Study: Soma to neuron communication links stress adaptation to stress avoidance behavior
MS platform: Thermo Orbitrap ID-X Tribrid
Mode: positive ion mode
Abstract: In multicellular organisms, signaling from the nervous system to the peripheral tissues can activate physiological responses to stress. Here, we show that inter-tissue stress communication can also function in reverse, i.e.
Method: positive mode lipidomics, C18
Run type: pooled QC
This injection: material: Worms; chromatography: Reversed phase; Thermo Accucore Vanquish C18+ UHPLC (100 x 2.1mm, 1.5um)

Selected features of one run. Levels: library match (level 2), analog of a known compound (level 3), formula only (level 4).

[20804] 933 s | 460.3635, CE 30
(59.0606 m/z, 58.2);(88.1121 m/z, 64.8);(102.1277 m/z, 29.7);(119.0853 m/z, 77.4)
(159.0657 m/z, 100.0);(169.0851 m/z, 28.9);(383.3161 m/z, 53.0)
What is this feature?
Composition C25H50NO6+; not identified further.
Assigned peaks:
383.3161 C23H43O4+
169.0851 C9H13O3+
159.0657 C7H11O4+
119.0853 C9H11+

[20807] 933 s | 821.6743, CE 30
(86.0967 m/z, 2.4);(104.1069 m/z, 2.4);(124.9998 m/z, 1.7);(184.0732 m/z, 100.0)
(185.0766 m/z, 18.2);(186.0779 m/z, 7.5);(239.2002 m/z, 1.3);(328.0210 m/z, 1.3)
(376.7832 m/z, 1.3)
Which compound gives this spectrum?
Composition C45H94N2O8P+; not identified further.
Assigned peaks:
184.0732 C5H15NO4P+

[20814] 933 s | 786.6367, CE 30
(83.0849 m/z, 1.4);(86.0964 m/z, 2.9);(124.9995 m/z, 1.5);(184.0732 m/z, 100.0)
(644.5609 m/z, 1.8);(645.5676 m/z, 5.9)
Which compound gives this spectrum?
Composition C45H89NO7P+; not identified further. Likely class: Glycerophospholipids.
Assigned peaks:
184.0732 C5H15NO4P+

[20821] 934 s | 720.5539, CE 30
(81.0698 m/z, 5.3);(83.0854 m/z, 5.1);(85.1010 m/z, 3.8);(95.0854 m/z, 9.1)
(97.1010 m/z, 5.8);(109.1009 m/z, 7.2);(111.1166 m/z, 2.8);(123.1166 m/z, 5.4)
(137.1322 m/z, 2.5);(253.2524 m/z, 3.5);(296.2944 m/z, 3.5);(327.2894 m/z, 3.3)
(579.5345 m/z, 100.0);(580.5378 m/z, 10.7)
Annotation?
[M+H]+ of PE 34:0, C39H78NO8P (rule-based lipid annotation).
Assigned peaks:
579.5345 C37H71O4+
123.1166 C9H15+
109.1009 C8H13+
97.1010 C7H13+
95.0854 C7H11+
83.0854 C6H11+
81.0698 C6H9+

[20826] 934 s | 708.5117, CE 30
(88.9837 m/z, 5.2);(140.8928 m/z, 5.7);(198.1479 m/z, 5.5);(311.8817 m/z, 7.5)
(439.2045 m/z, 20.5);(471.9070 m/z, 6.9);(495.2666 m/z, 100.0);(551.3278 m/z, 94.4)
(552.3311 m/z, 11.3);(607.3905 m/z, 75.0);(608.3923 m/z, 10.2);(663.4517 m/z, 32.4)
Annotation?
Unassigned.

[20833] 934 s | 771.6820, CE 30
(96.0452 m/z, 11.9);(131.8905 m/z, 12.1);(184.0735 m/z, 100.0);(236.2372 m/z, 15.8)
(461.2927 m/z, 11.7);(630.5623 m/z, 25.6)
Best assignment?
No confident match or formula.

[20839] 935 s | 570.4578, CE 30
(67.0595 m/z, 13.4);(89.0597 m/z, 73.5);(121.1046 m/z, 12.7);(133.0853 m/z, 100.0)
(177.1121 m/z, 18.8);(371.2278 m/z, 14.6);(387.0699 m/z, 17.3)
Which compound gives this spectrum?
Likely formula C29H60O9 ([M+NH4]+, ion C29H64NO9+).
Assigned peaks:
371.2278 C16H35O9+
177.1121 C8H17O4+
133.0853 C6H13O3+
89.0597 C4H9O2+
Possible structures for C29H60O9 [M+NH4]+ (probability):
CCCCCCCCCCCC(C)OCCOCCOCCOCCOCCOCCOCCOCCO, p=0.26
CCCCCCCCCCCCCOCCOCCOCCOCCOCCOCCOCCOCCO, p=0.14
CCCCCCCCCCC(CC)OCCOCCOCCOCCOCCOCCOCCOCCO (in silico), p=0.04
CCCCCCC(CCCCCC)OCCOCCOCCOCCOCCOCCOCCOCCO (in silico), p=0.03
not listed, p=0.53

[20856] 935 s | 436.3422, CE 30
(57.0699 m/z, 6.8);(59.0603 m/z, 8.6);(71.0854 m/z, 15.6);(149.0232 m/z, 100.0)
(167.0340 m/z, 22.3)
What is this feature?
Likely formula C26H42O4 ([M+NH4]+, ion C26H46NO4+). Likely class: Benzene and substituted derivatives.
Assigned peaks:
167.0340 C8H7O4+
149.0232 C8H5O3+
71.0854 C5H11+
57.0699 C4H9+

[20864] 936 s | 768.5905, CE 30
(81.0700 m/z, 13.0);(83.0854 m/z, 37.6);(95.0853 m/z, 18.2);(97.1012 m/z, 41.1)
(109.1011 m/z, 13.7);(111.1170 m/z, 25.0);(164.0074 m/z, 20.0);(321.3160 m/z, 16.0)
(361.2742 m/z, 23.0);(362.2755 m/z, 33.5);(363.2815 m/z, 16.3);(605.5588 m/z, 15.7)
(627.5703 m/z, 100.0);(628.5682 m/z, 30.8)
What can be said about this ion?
Composition C44H83NO7P+; not identified further. Likely class: Glycerophospholipids.
Assigned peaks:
627.5703 C42H75O3+
111.1170 C8H15+
109.1011 C8H13+
97.1012 C7H13+
95.0853 C7H11+
83.0854 C6H11+
81.0700 C6H9+

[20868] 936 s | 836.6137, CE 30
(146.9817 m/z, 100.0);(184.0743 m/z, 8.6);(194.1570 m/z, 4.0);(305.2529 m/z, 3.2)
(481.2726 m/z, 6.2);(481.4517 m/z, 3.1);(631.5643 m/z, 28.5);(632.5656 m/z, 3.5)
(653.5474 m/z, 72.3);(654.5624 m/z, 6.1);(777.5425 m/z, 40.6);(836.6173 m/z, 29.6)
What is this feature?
[M+Na]+ of PC 38:2, C46H88NO8P. This ion alone may not settle the call.
Assigned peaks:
836.6173 precursor
146.9817 C2H5NaO4P+

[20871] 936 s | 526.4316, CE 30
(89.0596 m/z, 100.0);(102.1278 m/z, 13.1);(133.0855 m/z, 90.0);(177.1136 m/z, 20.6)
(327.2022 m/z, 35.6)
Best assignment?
Composition C27H60NO8+; not identified further.

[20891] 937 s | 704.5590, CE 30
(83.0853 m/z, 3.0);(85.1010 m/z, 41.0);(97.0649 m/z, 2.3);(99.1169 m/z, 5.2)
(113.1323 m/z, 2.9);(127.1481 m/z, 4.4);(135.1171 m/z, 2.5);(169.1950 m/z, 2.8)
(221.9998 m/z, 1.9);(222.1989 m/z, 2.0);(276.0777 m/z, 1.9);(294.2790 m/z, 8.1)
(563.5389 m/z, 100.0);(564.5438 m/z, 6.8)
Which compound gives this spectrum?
Composition C39H79NO7P+; not identified further. Likely class: Glycerophospholipids.
Assigned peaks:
563.5389 C37H71O3+
294.2790 C19H36NO+
127.1481 C9H19+
99.1169 C7H15+
85.1010 C6H13+

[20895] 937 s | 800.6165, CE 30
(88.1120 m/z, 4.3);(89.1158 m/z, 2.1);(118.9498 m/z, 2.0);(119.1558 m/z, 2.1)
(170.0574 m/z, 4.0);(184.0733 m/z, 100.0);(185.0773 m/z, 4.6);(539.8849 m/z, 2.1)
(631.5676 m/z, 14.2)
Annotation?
Composition C45H87NO8P+; not identified further. Likely class: Glycerophospholipids.
Assigned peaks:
631.5676 C44H73NO+•
184.0733 C5H15NO4P+
170.0574 C4H13NO4P+
88.1120 C5H14N+

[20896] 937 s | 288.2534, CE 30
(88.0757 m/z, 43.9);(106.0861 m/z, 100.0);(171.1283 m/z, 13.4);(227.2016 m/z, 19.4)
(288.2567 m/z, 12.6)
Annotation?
Lauryl diethanolamide, CCCCCCCCCCCC(=O)N(CCO)CCO or a close isomer (C16H33NO3, [M+H]+). Likely class: Fatty Acyls.
Assigned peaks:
106.0861 C4H12NO2+
88.0757 C4H10NO+
Possible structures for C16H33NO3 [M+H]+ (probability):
Lauryl diethanolamide, CCCCCCCCCCCC(=O)N(CCO)CCO, p=0.16
not listed, p=0.84

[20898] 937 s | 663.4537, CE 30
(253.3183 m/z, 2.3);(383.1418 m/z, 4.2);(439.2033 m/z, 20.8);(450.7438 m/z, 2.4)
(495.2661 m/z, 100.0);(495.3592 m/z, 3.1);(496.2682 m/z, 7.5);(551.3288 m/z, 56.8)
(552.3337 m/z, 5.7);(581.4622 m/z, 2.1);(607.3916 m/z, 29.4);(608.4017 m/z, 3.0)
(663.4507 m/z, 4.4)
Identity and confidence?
C42H63O4P, seen as [M+H]+. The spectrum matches Tris(2,4-di-tert-butylphenyl)phosphate, CC(C)(C)c1ccc(OP(=O)(Oc2ccc(C(C)(C)C)cc2C(C)(C)C)Oc2ccc(C(C)(C)C)cc2C(C)(C)C)c(C(C)(C)C)c1 (MSI level 2). Isomers are not excluded. Compound class: Organic acids and derivatives > Organic phosphoric acids and derivatives.
Assigned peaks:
663.4507 precursor
607.3916 C38H56O4P+
551.3288 C34H48O4P+
495.2661 C30H40O4P+
439.2033 C26H32O4P+

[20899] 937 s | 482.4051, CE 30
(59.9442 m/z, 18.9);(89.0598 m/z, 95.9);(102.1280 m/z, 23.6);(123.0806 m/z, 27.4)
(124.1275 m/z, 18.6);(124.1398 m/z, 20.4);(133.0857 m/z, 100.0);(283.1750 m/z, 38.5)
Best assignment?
Composition C25H56NO7+; not identified further.
Assigned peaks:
283.1750 C12H27O7+
123.0806 C8H11O+

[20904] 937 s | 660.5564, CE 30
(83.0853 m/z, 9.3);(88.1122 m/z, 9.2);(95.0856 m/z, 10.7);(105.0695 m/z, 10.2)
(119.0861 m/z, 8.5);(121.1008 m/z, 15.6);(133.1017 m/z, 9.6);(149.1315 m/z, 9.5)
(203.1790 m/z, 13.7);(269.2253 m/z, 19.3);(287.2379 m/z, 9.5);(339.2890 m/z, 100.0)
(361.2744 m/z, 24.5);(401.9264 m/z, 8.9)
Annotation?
Composition C41H74NO5+; not identified further. Likely class: Glycerolipids.
Assigned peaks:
339.2890 C21H39O3+
269.2253 C20H29+
203.1790 C15H23+
149.1315 C11H17+
133.1017 C10H13+
121.1008 C9H13+
119.0861 C9H11+
105.0695 C8H9+
95.0856 C7H11+
83.0853 C6H11+

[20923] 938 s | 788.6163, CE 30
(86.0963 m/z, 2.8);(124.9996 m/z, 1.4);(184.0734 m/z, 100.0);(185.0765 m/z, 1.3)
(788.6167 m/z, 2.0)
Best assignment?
Likely formula C44H86NO8P ([M+H]+, ion C44H87NO8P+). Likely class: Glycerophospholipids.
Assigned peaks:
788.6167 precursor
184.0734 C5H15NO4P+

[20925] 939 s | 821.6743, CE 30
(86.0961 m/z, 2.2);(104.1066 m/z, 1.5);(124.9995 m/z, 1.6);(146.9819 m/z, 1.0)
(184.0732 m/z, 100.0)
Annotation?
Composition C45H94N2O8P+; not identified further. Likely class: Glycerophospholipids.
Assigned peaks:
184.0732 C5H15NO4P+

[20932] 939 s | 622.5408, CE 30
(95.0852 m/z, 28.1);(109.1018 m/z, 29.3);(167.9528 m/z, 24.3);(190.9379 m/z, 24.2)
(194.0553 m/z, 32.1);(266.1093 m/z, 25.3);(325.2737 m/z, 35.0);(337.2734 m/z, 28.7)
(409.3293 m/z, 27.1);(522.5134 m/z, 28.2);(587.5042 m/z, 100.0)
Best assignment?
Head-group and chain ions give diacylglycerol: DG 17:1_18:2, C38H68O5, [M+NH4]+. Double-bond positions are not determined.
Assigned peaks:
587.5042 C38H67O4+
337.2734 C21H37O3+
325.2737 C20H37O3+
109.1018 C8H13+
95.0852 C7H11+

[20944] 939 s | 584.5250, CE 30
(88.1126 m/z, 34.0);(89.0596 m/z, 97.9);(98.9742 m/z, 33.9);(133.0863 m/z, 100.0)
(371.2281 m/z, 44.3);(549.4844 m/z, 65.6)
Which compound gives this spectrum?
Composition C35H70NO5+; not identified further. Likely class: Glycerolipids.

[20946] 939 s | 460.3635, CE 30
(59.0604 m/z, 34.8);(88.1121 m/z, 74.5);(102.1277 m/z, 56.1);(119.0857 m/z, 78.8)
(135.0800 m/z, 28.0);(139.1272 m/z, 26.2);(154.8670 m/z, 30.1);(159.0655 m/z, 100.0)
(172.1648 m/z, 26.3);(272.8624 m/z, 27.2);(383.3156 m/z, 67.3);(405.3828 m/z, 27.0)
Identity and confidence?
Composition C25H50NO6+; not identified further.
Assigned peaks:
383.3156 C23H43O4+
159.0655 C7H11O4+
135.0800 C9H11O+
119.0857 C9H11+

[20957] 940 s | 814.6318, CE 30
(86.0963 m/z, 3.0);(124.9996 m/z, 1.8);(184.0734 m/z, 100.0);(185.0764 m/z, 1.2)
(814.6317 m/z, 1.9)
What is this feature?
Likely formula C46H88NO8P ([M+H]+, ion C46H89NO8P+). Likely class: Glycerophospholipids.
Assigned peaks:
814.6317 precursor
184.0734 C5H15NO4P+

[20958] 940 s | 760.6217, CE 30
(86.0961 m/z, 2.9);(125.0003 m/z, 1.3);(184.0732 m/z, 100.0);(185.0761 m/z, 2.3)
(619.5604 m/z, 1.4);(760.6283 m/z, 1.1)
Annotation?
Level 3: PC O-35:1 | C43H86NO7P | [M+H]+. Only the total of carbons and double bonds is known.
Assigned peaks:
760.6283 precursor
184.0732 C5H15NO4P+

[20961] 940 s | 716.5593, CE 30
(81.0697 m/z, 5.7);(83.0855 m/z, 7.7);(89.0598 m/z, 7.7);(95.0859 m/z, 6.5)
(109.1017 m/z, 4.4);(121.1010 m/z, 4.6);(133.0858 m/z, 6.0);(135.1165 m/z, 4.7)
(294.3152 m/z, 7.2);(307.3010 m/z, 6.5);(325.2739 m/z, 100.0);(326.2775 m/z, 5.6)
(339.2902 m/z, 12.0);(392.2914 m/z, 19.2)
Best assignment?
Composition C40H79NO7P+; not identified further. Likely class: Glycerophospholipids.
Assigned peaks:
392.2914 C20H43NO4P+
325.2739 C20H37O3+
294.3152 C20H40N+
135.1165 C10H15+
121.1010 C9H13+
109.1017 C8H13+
95.0859 C7H11+
83.0855 C6H11+
81.0697 C6H9+

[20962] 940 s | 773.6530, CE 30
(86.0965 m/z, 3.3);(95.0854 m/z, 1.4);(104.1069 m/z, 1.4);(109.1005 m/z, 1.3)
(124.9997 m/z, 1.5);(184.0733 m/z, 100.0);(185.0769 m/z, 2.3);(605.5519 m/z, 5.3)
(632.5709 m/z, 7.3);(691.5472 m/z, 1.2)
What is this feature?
Lipid: SM 39:1;O2 (C44H89N2O6P, [M+H]+).
Assigned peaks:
184.0733 C5H15NO4P+

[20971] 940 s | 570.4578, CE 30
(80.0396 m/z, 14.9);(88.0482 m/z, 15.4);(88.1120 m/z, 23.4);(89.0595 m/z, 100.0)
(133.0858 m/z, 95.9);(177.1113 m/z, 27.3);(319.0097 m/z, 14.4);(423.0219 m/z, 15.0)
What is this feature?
Composition C29H64NO9+; not identified further. Likely class: Organooxygen compounds.
Assigned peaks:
177.1113 C8H17O4+
133.0858 C6H13O3+
89.0595 C4H9O2+

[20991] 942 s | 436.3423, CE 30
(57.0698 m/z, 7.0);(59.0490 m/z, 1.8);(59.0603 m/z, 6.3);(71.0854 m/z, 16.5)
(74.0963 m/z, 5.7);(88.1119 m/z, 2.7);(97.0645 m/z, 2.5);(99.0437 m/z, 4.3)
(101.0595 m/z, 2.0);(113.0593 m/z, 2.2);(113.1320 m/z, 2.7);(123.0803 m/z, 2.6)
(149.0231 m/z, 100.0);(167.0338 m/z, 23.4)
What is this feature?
Likely formula C26H42O4 ([M+NH4]+, ion C26H46NO4+). Likely class: Benzene and substituted derivatives.
Assigned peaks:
167.0338 C8H7O4+
149.0231 C8H5O3+
99.0437 C5H7O2+
71.0854 C5H11+
57.0698 C4H9+

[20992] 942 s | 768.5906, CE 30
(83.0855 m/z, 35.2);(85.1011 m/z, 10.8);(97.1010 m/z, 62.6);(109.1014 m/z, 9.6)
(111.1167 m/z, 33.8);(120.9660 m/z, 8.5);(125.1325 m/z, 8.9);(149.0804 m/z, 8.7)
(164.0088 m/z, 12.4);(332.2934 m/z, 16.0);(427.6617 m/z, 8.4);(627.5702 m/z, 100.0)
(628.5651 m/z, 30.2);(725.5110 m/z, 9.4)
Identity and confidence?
Composition C44H83NO7P+; not identified further. Likely class: Glycerophospholipids.
Assigned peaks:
628.5651 C41H74NO3+
627.5702 C42H75O3+
332.2934 C22H38NO+
149.0804 C6H13O4+
125.1325 C9H17+
111.1167 C8H15+
109.1014 C8H13+
97.1010 C7H13+
85.1011 C6H13+
83.0855 C6H11+

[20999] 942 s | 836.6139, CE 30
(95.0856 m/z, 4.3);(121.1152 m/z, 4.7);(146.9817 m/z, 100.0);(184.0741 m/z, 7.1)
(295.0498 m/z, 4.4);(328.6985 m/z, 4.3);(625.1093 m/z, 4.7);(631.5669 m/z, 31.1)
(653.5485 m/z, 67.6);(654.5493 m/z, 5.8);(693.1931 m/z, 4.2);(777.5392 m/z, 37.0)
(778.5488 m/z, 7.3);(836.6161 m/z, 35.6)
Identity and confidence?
[M+Na]+ of PC 38:2, C46H88NO8P. This ion alone may not settle the call.
Assigned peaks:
836.6161 precursor
777.5392 C43H79NaO8P+
146.9817 C2H5NaO4P+
95.0856 C7H11+

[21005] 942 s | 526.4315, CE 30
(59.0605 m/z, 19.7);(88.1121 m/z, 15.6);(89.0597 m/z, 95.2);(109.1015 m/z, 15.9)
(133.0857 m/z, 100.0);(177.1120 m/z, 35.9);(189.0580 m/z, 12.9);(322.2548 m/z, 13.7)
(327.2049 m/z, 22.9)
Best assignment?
Likely formula C27H56O8 ([M+NH4]+, ion C27H60NO8+). Likely class: Organooxygen compounds.
Assigned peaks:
109.1015 C8H13+
Possible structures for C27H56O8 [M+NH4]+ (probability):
CCCCCCCCCCCCCOCCOCCOCCOCCOCCOCCOCCO, p=0.19
CCCCCCCCCCCC(C)OCCOCCOCCOCCOCCOCCOCCO (in silico), p=0.10
not listed, p=0.71

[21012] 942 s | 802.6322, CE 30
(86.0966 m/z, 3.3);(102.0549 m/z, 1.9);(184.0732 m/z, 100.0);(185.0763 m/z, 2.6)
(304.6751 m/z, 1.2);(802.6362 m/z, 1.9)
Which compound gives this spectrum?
Fragments are those of a phosphatidylcholine. Mass fits PC 37:1, C45H88NO8P, as [M+H]+. Only the total of carbons and double bonds is known.
Assigned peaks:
802.6362 precursor
184.0732 C5H15NO4P+

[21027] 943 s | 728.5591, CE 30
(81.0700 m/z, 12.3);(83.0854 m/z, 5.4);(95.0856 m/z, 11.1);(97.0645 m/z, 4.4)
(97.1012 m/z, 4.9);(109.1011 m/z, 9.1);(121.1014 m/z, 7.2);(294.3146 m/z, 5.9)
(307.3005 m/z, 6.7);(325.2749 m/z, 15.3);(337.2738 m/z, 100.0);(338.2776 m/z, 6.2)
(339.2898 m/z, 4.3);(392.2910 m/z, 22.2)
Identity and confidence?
Composition C41H79NO7P+; not identified further. Likely class: Glycerophospholipids.
Assigned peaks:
392.2910 C20H43NO4P+
339.2898 C21H39O3+
337.2738 C21H37O3+
325.2749 C23H35N+•
294.3146 C20H40N+
121.1014 C9H13+
109.1011 C8H13+
97.1012 C7H13+
97.0645 C6H9O+
95.0856 C7H11+
83.0854 C6H11+
81.0700 C6H9+
